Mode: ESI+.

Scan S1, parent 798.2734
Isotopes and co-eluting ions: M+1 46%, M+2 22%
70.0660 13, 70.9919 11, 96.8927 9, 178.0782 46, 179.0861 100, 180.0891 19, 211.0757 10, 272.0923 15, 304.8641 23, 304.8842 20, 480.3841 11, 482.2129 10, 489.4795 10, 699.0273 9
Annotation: No annotation. tR 653 s. Collision energy 55.

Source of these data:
Source: Bacteroides fragilis
Acquired on: Thermo Q-Exactive HF
Study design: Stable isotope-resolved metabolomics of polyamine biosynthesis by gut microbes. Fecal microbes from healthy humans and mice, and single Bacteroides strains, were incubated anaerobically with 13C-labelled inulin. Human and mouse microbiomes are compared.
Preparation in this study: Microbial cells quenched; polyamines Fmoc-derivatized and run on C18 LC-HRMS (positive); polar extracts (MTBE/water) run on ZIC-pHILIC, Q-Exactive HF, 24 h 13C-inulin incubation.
Material: microbial cells
Strain: ATCC 25285
Time: 24 h
Treatment: 13C-labelled inulin tracer
Method: Fmoc-derivatization-LC-HRMS
Title: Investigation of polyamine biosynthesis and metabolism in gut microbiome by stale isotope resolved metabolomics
